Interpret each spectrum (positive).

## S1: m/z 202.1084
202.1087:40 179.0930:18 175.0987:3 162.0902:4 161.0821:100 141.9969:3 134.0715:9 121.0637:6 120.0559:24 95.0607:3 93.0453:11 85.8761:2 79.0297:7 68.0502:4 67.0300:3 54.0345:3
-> The ion is C10H12N5+. Elutes at 332 s.
Assigned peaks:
68.0502: C4H6N+
79.0297: C4H3N2+
93.0453: C5H5N2+
120.0559: C6H6N3+ (C4H6N2 lost)
134.0715: C7H8N3+ (C3H4N2 lost)
161.0821: C8H9N4+ (C2H3N lost)
202.1087: C10H12N5+ precursor

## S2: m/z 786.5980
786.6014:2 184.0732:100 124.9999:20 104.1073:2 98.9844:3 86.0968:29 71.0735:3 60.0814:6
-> Level 3: PC 36:2 | C44H84NO8P | [M+H]+. Only the total of carbons and double bonds is known. Elutes at 332 s.
Assigned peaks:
60.0814: C3H10N+
86.0968: C5H12N+
124.9999: C2H6O4P+
184.0732: C5H15NO4P+
786.6014: C44H85NO8P+ precursor

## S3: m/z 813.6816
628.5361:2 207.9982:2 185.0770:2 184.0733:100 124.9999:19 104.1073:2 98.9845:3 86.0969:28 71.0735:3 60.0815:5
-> Fragments are those of a sphingomyelin. Mass fits SM 42:2;O2, C47H93N2O6P, as [M+H]+. Only the total of carbons and double bonds is known. Elutes at 336 s.
Assigned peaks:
60.0815: C3H10N+
86.0969: C5H12N+
124.9999: C2H6O4P+
184.0733: C5H15NO4P+

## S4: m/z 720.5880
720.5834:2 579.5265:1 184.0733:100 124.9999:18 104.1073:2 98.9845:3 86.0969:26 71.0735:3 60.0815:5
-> ether phosphatidylcholine; PC O-32:0; C40H82NO7P; [M+H]+. Sum composition; the individual chains are not resolved. Elutes at 336 s.
Assigned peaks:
60.0815: C3H10N+
86.0969: C5H12N+
124.9999: C2H6O4P+
184.0733: C5H15NO4P+
720.5834: C40H83NO7P+ precursor

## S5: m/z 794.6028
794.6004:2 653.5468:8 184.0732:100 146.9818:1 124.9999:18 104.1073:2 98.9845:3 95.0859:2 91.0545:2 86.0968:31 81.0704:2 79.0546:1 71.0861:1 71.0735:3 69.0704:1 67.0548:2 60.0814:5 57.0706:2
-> Level 3: PC O-38:5 | C46H84NO7P | [M+H]+. Elutes at 338 s.
Assigned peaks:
60.0814: C3H10N+
86.0968: C5H12N+
124.9999: C2H6O4P+
184.0732: C5H15NO4P+
794.6004: C46H85NO7P+ precursor

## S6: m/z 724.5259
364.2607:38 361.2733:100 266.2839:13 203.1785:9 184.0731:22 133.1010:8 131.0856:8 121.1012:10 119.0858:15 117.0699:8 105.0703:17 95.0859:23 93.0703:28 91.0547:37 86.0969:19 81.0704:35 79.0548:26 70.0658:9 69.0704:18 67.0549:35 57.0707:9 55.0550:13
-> The ion is C41H75NO7P+. Likely class: Glycerophospholipids. Elutes at 339 s.
Assigned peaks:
55.0550: C4H7+
57.0707: C4H9+
67.0549: C5H7+
69.0704: C5H9+
70.0658: C4H8N+
79.0548: C6H7+
81.0704: C6H9+
86.0969: C5H12N+
91.0547: C7H7+
93.0703: C7H9+
95.0859: C7H11+
105.0703: C8H9+
117.0699: C9H9+
119.0858: C9H11+
121.1012: C9H13+
131.0856: C10H11+
133.1010: C10H13+
184.0731: C5H15NO4P+
266.2839: C18H36N+
361.2733: C23H37O3+
364.2607: C18H39NO4P+

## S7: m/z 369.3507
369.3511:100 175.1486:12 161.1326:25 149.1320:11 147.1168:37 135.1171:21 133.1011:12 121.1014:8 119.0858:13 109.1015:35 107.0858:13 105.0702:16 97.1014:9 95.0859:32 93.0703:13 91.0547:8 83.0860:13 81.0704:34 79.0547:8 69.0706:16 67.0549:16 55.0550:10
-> Level 4: C27H45+. Elutes at 339 s.
Assigned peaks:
55.0550: C4H7+
67.0549: C5H7+
69.0706: C5H9+
79.0547: C6H7+
81.0704: C6H9+
83.0860: C6H11+
91.0547: C7H7+
93.0703: C7H9+
95.0859: C7H11+
97.1014: C7H13+
105.0702: C8H9+
107.0858: C8H11+
109.1015: C8H13+
119.0858: C9H11+
121.1014: C9H13+
133.1011: C10H13+
135.1171: C10H15+
147.1168: C11H15+
149.1320: C11H17+
161.1326: C12H17+
175.1486: C13H19+
369.3511: C27H45+ precursor

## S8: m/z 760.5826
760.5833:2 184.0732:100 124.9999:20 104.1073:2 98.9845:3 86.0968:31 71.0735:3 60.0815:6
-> Level 3: PC 34:1 | C42H82NO8P | [M+H]+. Only the total of carbons and double bonds is known. Elutes at 340 s.
Assigned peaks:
60.0815: C3H10N+
86.0968: C5H12N+
124.9999: C2H6O4P+
184.0732: C5H15NO4P+
760.5833: C42H83NO8P+ precursor

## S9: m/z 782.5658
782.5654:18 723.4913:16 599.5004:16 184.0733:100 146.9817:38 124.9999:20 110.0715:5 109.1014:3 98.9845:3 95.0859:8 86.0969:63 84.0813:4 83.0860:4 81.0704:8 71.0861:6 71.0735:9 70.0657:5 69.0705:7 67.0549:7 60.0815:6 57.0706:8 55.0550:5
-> The ion is C42H82NNaO8P+. Likely class: Glycerophospholipids. Elutes at 340 s.
Assigned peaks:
55.0550: C4H7+
57.0706: C4H9+
60.0815: C3H10N+
67.0549: C5H7+
69.0705: C5H9+
70.0657: C4H8N+
71.0861: C5H11+
81.0704: C6H9+
83.0860: C6H11+
86.0969: C5H12N+
95.0859: C7H11+
146.9817: C2H5NaO4P+
599.5004: C37H68NaO4+
782.5654: C42H82NNaO8P+ precursor

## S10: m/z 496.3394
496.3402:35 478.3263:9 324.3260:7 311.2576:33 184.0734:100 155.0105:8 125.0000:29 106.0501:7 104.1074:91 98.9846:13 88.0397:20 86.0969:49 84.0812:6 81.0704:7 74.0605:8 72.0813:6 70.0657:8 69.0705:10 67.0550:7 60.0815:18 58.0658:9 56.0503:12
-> LPC 16:0, C24H50NO7P, [M+H]+; lysophosphatidylcholine by its class-specific fragments. Elutes at 340 s.
Assigned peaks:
56.0503: C3H6N+
58.0658: C3H8N+
60.0815: C3H10N+
67.0550: C5H7+
69.0705: C5H9+
70.0657: C4H8N+
72.0813: C4H10N+
74.0605: C3H8NO+
81.0704: C6H9+
84.0812: C5H10N+
86.0969: C5H12N+
88.0397: C3H6NO2+
98.9846: H4O4P+
104.1074: C5H14NO+
106.0501: C3H8NO3+
125.0000: C2H6O4P+
155.0105: C3H8O5P+
184.0734: C5H15NO4P+
311.2576: C19H35O3+
324.3260: C21H42NO+
496.3402: C24H51NO7P+ precursor

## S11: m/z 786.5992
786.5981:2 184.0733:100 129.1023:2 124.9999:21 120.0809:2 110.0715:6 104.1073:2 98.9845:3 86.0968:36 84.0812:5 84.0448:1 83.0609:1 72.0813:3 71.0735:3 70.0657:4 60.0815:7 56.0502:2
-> PC 36:2, C44H84NO8P, [M+H]+; phosphatidylcholine by its class-specific fragments. Only the total of carbons and double bonds is known. Elutes at 343 s.
Assigned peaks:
60.0815: C3H10N+
70.0657: C4H8N+
84.0812: C5H10N+
86.0968: C5H12N+
124.9999: C2H6O4P+
184.0733: C5H15NO4P+
786.5981: C44H85NO8P+ precursor

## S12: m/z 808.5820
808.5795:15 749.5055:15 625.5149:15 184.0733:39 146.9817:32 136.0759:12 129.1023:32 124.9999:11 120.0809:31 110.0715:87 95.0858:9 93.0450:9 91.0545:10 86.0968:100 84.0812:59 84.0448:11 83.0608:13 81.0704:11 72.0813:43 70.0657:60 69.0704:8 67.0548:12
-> [M+Na]+ of PC 36:2, C44H84NO8P. Another ion of the same compound would help confirm this. Elutes at 343 s.
Assigned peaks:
67.0548: C5H7+
69.0704: C5H9+
70.0657: C4H8N+
72.0813: C4H10N+
81.0704: C6H9+
84.0448: C4H6NO+
84.0812: C5H10N+
86.0968: C5H12N+
91.0545: C7H7+
95.0858: C7H11+
120.0809: C8H10N+
136.0759: C8H10NO+
146.9817: C2H5NaO4P+
808.5795: C44H84NNaO8P+ precursor

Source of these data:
Species: Golden Syrian hamster
Instrument: Q Exactive Plus
Study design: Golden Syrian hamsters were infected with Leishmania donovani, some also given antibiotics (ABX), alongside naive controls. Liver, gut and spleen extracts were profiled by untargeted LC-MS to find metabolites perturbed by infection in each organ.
Sample: health: uninfected; treatment: antibiotics; method: C8 column, positive mode, Q Exactive Plus; material: spleen
Project: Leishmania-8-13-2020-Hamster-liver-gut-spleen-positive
